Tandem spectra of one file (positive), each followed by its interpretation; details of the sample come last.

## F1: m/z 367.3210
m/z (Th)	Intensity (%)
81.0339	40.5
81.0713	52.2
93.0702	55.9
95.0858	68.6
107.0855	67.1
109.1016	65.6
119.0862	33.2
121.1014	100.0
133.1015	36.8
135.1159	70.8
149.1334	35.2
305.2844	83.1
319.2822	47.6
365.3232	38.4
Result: Ion formula C23H43O3+; adduct and structure open. Observed at 9.1 min.
Peak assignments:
  81.0339 C5H5O+
  93.0702 C7H9+
  95.0858 C7H11+
  107.0855 C8H11+
  109.1016 C8H13+
  119.0862 C9H11+
  133.1015 C10H13+
  149.1334 C11H17+
  305.2844 C21H37O+ loss of C2H6O2

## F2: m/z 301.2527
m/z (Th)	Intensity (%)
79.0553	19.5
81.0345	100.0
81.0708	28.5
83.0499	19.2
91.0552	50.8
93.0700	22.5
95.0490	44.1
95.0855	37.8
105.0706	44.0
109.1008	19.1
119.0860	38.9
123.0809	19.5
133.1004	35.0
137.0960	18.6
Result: Ion formula C21H33O+; adduct and structure open. Observed at 9.1 min.
Peak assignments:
  79.0553 C6H7+
  81.0345 C5H5O+
  81.0708 C6H9+
  83.0499 C5H7O+
  91.0552 C7H7+
  93.0700 C7H9+
  95.0490 C6H7O+
  95.0855 C7H11+
  105.0706 C8H9+
  109.1008 C8H13+
  119.0860 C9H11+
  123.0809 C8H11O+
  133.1004 C10H13+
  137.0960 C9H13O+
Possible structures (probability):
  0.26 2-[(1E,8Z,11Z)-heptadeca-1,8,11-trienyl]furan, CCCCCC=CCC=CCCCCCC=Cc1ccco1 as [M+H]+
  0.09 1,4-Epoxy-16-hydroxyheneicos-1,3,12,14-tetraene, CCCCCC(O)C=CC=CCCCCCCCc1ccco1 as [M+H-H2O]+
  0.65 other

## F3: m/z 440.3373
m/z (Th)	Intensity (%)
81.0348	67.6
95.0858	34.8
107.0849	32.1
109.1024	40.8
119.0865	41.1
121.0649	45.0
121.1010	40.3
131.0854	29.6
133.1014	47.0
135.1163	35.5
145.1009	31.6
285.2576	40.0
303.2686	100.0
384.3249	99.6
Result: Likely formula C25H42O5 ([M+NH4]+, ion C25H46NO5+). Observed at 9.2 min.
Peak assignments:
  95.0858 C7H11+
  107.0849 C8H11+
  119.0865 C9H11+
  121.0649 C8H9O+
  131.0854 C10H11+
  133.1014 C10H13+
  145.1009 C11H13+
  303.2686 C21H35O+

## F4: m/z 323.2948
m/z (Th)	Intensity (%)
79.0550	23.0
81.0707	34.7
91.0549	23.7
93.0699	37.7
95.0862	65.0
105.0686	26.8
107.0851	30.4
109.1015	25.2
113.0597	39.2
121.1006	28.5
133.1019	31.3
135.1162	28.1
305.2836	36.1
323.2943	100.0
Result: Ion formula C21H39O2+; adduct and structure open. Observed at 9.1 min.
Peak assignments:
  79.0550 C6H7+
  81.0707 C6H9+
  91.0549 C7H7+
  93.0699 C7H9+
  95.0862 C7H11+
  107.0851 C8H11+
  109.1015 C8H13+
  113.0597 C6H9O2+
  133.1019 C10H13+
  305.2836 C21H37O+ loss of H2O
  323.2943 C21H39O2+ precursor

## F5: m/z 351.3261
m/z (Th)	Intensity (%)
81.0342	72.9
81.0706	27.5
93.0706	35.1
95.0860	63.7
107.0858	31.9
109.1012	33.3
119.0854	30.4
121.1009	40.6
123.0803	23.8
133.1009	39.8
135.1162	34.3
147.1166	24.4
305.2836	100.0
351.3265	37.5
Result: Ion formula C23H43O2+; adduct and structure open. Another ion of the same compound would help confirm this. Observed at 9.3 min.
Peak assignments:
  81.0342 C5H5O+
  81.0706 C6H9+
  93.0706 C7H9+
  95.0860 C7H11+
  107.0858 C8H11+
  109.1012 C8H13+
  119.0854 C9H11+
  123.0803 C8H11O+
  133.1009 C10H13+
  147.1166 C11H15+
  305.2836 C21H37O+ loss of C2H6O
  351.3265 C23H43O2+ precursor

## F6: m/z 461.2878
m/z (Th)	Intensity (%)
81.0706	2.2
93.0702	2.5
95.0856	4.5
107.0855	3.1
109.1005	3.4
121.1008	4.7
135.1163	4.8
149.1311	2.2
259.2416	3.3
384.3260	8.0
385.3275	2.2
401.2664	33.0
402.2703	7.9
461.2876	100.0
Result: Likely formula C25H42O6 ([M+Na]+, ion C25H42NaO6+). Observed at 9.1 min.
Peak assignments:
  81.0706 C6H9+
  93.0702 C7H9+
  95.0856 C7H11+
  107.0855 C8H11+
  109.1005 C8H13+
  259.2416 C19H31+
  401.2664 C23H38NaO4+ loss of C2H4O2
  461.2876 C25H42NaO6+ precursor

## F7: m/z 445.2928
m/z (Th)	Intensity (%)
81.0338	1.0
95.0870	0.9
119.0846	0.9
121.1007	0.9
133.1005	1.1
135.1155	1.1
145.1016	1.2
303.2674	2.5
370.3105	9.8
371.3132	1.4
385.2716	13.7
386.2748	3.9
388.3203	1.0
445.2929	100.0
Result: Likely formula C25H42O5 ([M+Na]+, ion C25H42NaO5+). Observed at 9.2 min.
Peak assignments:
  81.0338 C5H5O+
  133.1005 C10H13+
  145.1016 C11H13+
  303.2674 C19H36NaO+
  385.2716 C23H38NaO3+ loss of C2H4O2
  445.2929 C25H42NaO5+ precursor

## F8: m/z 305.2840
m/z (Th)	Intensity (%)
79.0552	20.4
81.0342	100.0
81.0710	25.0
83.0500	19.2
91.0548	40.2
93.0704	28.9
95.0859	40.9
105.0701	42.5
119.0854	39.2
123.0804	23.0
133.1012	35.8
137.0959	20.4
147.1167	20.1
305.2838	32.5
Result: Ion formula C21H37O+; adduct and structure open. Observed at 9.1 min.
Peak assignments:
  79.0552 C6H7+
  81.0342 C5H5O+
  81.0710 C6H9+
  83.0500 C5H7O+
  91.0548 C7H7+
  93.0704 C7H9+
  95.0859 C7H11+
  105.0701 C8H9+
  119.0854 C9H11+
  123.0804 C8H11O+
  133.1012 C10H13+
  137.0959 C9H13O+
  147.1167 C11H15+
  305.2838 C21H37O+ precursor

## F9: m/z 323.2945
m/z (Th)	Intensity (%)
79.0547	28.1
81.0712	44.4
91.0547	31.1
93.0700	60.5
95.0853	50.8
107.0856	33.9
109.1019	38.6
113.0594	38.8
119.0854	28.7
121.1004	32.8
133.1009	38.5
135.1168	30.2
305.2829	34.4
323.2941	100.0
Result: Ion formula C21H39O2+; adduct and structure open. Observed at 9.1 min.
Peak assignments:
  79.0547 C6H7+
  91.0547 C7H7+
  93.0700 C7H9+
  95.0853 C7H11+
  107.0856 C8H11+
  109.1019 C8H13+
  113.0594 C6H9O2+
  119.0854 C9H11+
  133.1009 C10H13+
  323.2941 C21H39O2+ precursor

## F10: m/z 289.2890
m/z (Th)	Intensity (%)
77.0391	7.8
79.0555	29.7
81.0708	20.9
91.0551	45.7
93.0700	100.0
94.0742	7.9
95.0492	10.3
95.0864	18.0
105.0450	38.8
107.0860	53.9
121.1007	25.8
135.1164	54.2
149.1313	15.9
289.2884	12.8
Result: Ion formula C21H37+; adduct and structure open. Observed at 9.2 min.
Peak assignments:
  77.0391 C6H5+
  81.0708 C6H9+
  91.0551 C7H7+
  93.0700 C7H9+
  95.0864 C7H11+
  107.0860 C8H11+
  289.2884 C21H37+ precursor

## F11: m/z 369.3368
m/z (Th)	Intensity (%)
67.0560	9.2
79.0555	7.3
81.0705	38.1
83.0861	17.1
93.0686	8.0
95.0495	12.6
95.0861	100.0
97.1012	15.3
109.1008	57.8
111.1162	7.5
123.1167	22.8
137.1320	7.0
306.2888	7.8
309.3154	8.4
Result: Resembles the [M+H-H2O]+ spectrum of 2,4-dihydroxyheptadecyl acetate (CCCCCCCCCCCCCC(O)CC(O)COC(C)=O, m/z 313.2737); the precursor differs by +C4H8. That gives C23H45O3+. Suggests C4H8 more (longer chain). The formula is firmer than the structure. Observed at 9.3 min.
Peak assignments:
  81.0705 C6H9+
  83.0861 C6H11+
  95.0861 C7H11+
  97.1012 C7H13+
  109.1008 C8H13+
  111.1162 C8H15+
  123.1167 C9H15+
  137.1320 C10H17+
  309.3154 C21H41O+ loss of C2H4O2

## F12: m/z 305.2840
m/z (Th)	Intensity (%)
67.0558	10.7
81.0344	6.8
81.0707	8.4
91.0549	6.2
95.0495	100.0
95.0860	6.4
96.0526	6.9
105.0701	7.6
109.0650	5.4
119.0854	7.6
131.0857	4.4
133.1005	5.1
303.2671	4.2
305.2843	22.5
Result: Ion formula C21H37O+; adduct and structure open. Observed at 9.3 min.
Peak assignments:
  81.0344 C5H5O+
  81.0707 C6H9+
  91.0549 C7H7+
  95.0495 C6H7O+
  95.0860 C7H11+
  105.0701 C8H9+
  109.0650 C7H9O+
  119.0854 C9H11+
  131.0857 C10H11+
  133.1005 C10H13+
  305.2843 C21H37O+ precursor
Possible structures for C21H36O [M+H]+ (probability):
  0.15 2-nonadeca-1,3-dienyloxirene, CCCCCCCCCCCCCCCC=CC=CC1=CO1
  0.05 14-methylicos-4-en-1-yn-3-one, C#CC(=O)C=CCCCCCCCCC(C)CCCCCC
  0.80 other

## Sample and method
Source given for the study: food metagenome
Instrument: maXis
Sample metadata: material: avocado; method: dilution 1x
Dataset: GFOP - subsets - Qemistree
Keywords: food, global foodomics
